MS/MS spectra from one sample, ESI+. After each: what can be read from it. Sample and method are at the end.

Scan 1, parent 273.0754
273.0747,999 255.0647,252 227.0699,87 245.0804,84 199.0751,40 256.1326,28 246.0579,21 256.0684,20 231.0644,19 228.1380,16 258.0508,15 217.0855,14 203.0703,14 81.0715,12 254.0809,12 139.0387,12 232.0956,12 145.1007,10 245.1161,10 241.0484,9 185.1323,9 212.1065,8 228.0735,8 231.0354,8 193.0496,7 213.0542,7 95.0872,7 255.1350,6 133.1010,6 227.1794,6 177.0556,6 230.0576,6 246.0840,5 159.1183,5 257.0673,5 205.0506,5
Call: Ion formula C15H13O5+; adduct and structure open. Estimated probability 1.00. Retention time: 4.4 min.
Peak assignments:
  m/z 273.0747 C15H13O5+ (precursor)
  m/z 255.0647 C15H11O4+ loss of H2O
  m/z 245.0804 C14H13O4+ loss of CO
  m/z 231.0644 C13H11O4+ loss of C2H2O
  m/z 227.0699 C14H11O3+ loss of CH2O2
  m/z 217.0855 C13H13O3+ loss of C2O2
  m/z 203.0703 C12H11O3+ loss of C3H2O2
  m/z 199.0751 C13H11O2+ loss of C2H2O3
  m/z 139.0387 C7H7O3+ loss of C8H6O2

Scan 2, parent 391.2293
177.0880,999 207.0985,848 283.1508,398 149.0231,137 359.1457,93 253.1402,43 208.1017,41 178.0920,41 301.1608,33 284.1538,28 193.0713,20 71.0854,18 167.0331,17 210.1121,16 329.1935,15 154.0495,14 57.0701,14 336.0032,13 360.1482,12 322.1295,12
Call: [M+H]+, C15H30N6O6, COCN(COC)c1nc(N(COC)COC)nc(N(COC)COC)n1, Hexa(methoxymethyl)melamine [level 2] A positional isomer or stereoisomer could give the same spectrum. Retention time: 4.4 min.
Peak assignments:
  m/z 329.1935 C13H25N6O4+ loss of C2H6O2
  m/z 301.1608 C11H21N6O4+ loss of C4H10O2
  m/z 207.0985 C8H11N6O+ loss of C7H20O5
  m/z 177.0880 C7H9N6+

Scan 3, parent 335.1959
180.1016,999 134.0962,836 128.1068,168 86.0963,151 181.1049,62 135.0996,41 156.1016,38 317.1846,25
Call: C18H27N2O4+; most likely C18H26N2O4 as [M+H]+. No structure assigned. Estimated probability 1.00. Retention time: 4.4 min.
Candidates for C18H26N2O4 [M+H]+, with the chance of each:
  Simplicilliumtide H, CCC(C)C(NC(C)=O)C(=O)N(C)C(Cc1ccccc1)C(=O)O, p=24%
  CC(=O)NC(CC(C)C)C(=O)N(C)C(Cc1ccccc1)C(=O)O (in silico), p=6%
  not listed, p=70%
Peak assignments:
  m/z 180.1016 C10H14NO2+ loss of C8H13NO2
  m/z 134.0962 C9H12N+
  m/z 128.1068 C7H14NO+
  m/z 86.0963 C5H12N+

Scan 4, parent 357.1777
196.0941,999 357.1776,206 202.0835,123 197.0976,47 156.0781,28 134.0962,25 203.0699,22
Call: C18H26N2NaO4+; most likely C18H26N2O4 as [M+Na]+. No structure assigned. Estimated probability 1.00. Retention time: 4.4 min.
Candidates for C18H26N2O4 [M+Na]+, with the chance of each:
  Simplicilliumtide H, CCC(C)C(NC(C)=O)C(=O)N(C)C(Cc1ccccc1)C(=O)O, p=28%
  CC(=O)NC(CC(C)C)C(=O)N(C)C(Cc1ccccc1)C(=O)O (in silico), p=10%
  CC(NC(=O)C(C)(C)C)C(=O)N(C)C(Cc1ccccc1)C(=O)O, p=6%
  not listed, p=56%
Peak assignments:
  m/z 357.1776 C18H26N2NaO4+ (precursor)
  m/z 202.0835 C10H13NNaO2+ loss of C8H13NO2
  m/z 196.0941 C8H15NNaO3+ loss of C10H11NO

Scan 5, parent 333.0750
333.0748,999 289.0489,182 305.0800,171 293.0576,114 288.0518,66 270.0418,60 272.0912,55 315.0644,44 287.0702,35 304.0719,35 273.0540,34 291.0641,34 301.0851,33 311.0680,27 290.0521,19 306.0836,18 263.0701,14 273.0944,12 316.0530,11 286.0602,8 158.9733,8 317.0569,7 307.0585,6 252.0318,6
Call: Ion formula C20H13O5+; adduct and structure open. Estimated probability 0.99. Retention time: 4.4 min.
Candidates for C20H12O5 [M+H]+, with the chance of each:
  O=C1CCC(O)=c2c1c(O)cc1c3ccc(O)c4c3-c(ccc4=O)c21, p=22%
  1,4,9-trihydroxy-1,2-dihydroperylene-3,10-dione, O=c1ccc2c3c(c4ccc(O)c5c(=O)ccc2c45)C(O)CC(O)=c13, p=20%
  Halenaquinone, CC12CCC(=O)c3coc(c31)C(=O)c1cc3c(cc12)C(=O)C=CC3=O, p=7%
  not listed, p=51%
Peak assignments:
  m/z 333.0748 C20H13O5+ (precursor)
  m/z 315.0644 C20H11O4+ loss of H2O
  m/z 305.0800 C19H13O4+ loss of CO
  m/z 304.0719 C19H12O4+•
  m/z 291.0641 C18H11O4+ loss of C2H2O
  m/z 287.0702 C19H11O3+ loss of CH2O2
  m/z 263.0701 C17H11O3+ loss of C3H2O2

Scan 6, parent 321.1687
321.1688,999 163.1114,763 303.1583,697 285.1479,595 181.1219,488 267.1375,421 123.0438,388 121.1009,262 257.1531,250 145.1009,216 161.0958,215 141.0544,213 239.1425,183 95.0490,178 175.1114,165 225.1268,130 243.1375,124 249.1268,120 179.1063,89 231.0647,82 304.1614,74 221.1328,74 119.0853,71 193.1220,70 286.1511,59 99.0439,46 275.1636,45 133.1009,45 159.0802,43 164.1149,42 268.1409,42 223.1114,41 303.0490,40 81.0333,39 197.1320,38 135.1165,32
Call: C18H25O5+; most likely C18H24O5 as [M+H]+. No structure assigned. Estimated probability 0.97. Retention time: 4.5 min.
Candidates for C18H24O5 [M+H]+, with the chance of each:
  CC12CCC3C(CCC4(O)C(O)C(=O)C=CC34O)C1CCC2=O, p=4%
  Tricycloalternarene L, CC(CCC(=O)O)C1=CCC2(C)OC3=C(CC12)C(=O)CCC3O, p=3%
  Tricycloalternarene a, CC(CCC(=O)O)C1=CCC2(C)OC3=C(CC12)C(=O)C(O)CC3, p=3%
  not listed, p=90%
Peak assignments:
  m/z 321.1688 C18H25O5+ (precursor)
  m/z 303.1583 C18H23O4+ loss of H2O
  m/z 285.1479 C18H21O3+ loss of 2 H2O
  m/z 275.1636 C17H23O3+ loss of CH2O2
  m/z 267.1375 C18H19O2+ loss of 3 H2O
  m/z 257.1531 C17H21O2+ loss of CH2O2 + H2O
  m/z 249.1268 C18H17O+ loss of H8O4
  m/z 243.1375 C16H19O2+ loss of C2H6O3
  m/z 239.1425 C17H19O+ loss of CH6O4
  m/z 225.1268 C16H17O+ loss of C2H8O4
  m/z 223.1114 C16H15O+ loss of C2H10O4
  m/z 221.1328 C17H17+ loss of CH8O5
  m/z 197.1320 C15H17+ loss of C3H8O5
  m/z 193.1220 C12H17O2+ loss of C6H8O3
  m/z 181.1219 C11H17O2+ loss of C7H8O3
  m/z 179.1063 C11H15O2+ loss of C7H10O3
  m/z 175.1114 C12H15O+ loss of C6H10O4
  m/z 163.1114 C11H15O+ loss of C7H10O4
  m/z 161.0958 C11H13O+ loss of C7H12O4
  m/z 159.0802 C11H11O+ loss of C7H14O4
  m/z 145.1009 C11H13+ loss of C7H12O5
  m/z 141.0544 C7H9O3+ loss of C11H16O2
  m/z 135.1165 C10H15+ loss of C8H10O5
  m/z 133.1009 C10H13+ loss of C8H12O5
  m/z 123.0438 C7H7O2+ loss of C11H18O3
  m/z 121.1009 C9H13+
  m/z 119.0853 C9H11+
  m/z 99.0439 C5H7O2+
  m/z 95.0490 C6H7O+
  m/z 81.0333 C5H5O+

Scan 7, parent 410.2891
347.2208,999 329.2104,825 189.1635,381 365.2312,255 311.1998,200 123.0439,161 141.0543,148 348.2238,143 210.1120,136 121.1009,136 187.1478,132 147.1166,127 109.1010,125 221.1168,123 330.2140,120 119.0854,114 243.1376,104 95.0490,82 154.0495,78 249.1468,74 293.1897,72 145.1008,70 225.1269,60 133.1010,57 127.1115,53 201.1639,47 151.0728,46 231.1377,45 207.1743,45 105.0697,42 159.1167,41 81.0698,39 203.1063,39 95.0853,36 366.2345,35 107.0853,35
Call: C23H40NO5+; most likely C23H36O5 as [M+NH4]+. No structure assigned. Estimated probability 0.96. Retention time: 4.5 min.
Peak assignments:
  m/z 365.2312 C21H33O5+ loss of C2H7N
  m/z 347.2208 C21H31O4+ loss of C2H9NO
  m/z 329.2104 C21H29O3+ loss of C2H11NO2
  m/z 311.1998 C21H27O2+ loss of C2H13NO3
  m/z 293.1897 C21H25O+ loss of C2H15NO4
  m/z 225.1269 C16H17O+ loss of C7H23NO4
  m/z 221.1168 C13H17O3+ loss of C10H23NO2
  m/z 210.1120 C11H16NO3+
  m/z 207.1743 C14H23O+
  m/z 201.1639 C15H21+
  m/z 189.1635 C14H21+
  m/z 187.1478 C14H19+
  m/z 159.1167 C12H15+
  m/z 154.0495 C7H8NO3+
  m/z 147.1166 C11H15+
  m/z 145.1008 C11H13+
  m/z 141.0543 C7H9O3+
  m/z 133.1010 C10H13+
  m/z 127.1115 C8H15O+
  m/z 123.0439 C7H7O2+
  m/z 121.1009 C9H13+
  m/z 119.0854 C9H11+
  m/z 109.1010 C8H13+
  m/z 105.0697 C8H9+
  m/z 95.0490 C6H7O+

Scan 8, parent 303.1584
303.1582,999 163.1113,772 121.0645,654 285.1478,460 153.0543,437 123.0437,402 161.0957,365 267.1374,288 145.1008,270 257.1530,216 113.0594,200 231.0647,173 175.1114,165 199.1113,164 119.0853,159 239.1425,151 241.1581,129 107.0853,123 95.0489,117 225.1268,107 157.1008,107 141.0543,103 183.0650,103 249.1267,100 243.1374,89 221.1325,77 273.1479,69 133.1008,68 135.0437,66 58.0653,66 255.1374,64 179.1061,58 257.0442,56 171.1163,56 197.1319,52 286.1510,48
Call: Ion formula C18H23O4+; adduct and structure open. Estimated probability 1.00. Retention time: 4.5 min.
Peak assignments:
  m/z 303.1582 C18H23O4+ (precursor)
  m/z 285.1478 C18H21O3+ loss of H2O
  m/z 273.1479 C17H21O3+ loss of CH2O
  m/z 267.1374 C18H19O2+ loss of 2 H2O
  m/z 257.1530 C17H21O2+ loss of CH2O2
  m/z 255.1374 C17H19O2+ loss of CH4O2
  m/z 249.1267 C18H17O+ loss of 3 H2O
  m/z 243.1374 C16H19O2+ loss of C2H4O2
  m/z 241.1581 C17H21O+ loss of CH2O3
  m/z 239.1425 C17H19O+ loss of CH2O2 + H2O
  m/z 231.0647 C13H11O4+ loss of C5H12
  m/z 225.1268 C16H17O+ loss of C2H6O3
  m/z 221.1325 C17H17+ loss of CH6O4
  m/z 199.1113 C14H15O+ loss of C4H8O3
  m/z 197.1319 C15H17+ loss of C3H6O4
  m/z 183.0650 C9H11O4+ loss of C9H12
  m/z 179.1061 C11H15O2+ loss of C7H8O2
  m/z 175.1114 C12H15O+ loss of C6H8O3
  m/z 171.1163 C13H15+ loss of C5H8O4
  m/z 163.1113 C11H15O+ loss of C7H8O3
  m/z 161.0957 C11H13O+ loss of C7H10O3
  m/z 157.1008 C12H13+ loss of C6H10O4
  m/z 153.0543 C8H9O3+ loss of C10H14O
  m/z 145.1008 C11H13+ loss of C7H10O4
  m/z 141.0543 C7H9O3+ loss of C11H14O
  m/z 135.0437 C8H7O2+ loss of C10H16O2
  m/z 133.1008 C10H13+ loss of C8H10O4
  m/z 123.0437 C7H7O2+ loss of C11H16O2
  m/z 121.0645 C8H9O+ loss of C10H14O3
  m/z 119.0853 C9H11+ loss of C9H12O4
  m/z 113.0594 C6H9O2+ loss of C12H14O2
  m/z 107.0853 C8H11+ loss of C10H12O4
  m/z 95.0489 C6H7O+

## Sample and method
Source: Alternaria
Acquired on: Q Exactive
Study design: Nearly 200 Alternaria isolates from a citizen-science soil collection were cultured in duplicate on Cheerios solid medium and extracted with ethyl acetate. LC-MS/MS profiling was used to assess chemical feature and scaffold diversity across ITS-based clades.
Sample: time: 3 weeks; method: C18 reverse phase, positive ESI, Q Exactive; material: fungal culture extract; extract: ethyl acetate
Dataset: Chemical and Genetic Fungal Diversity
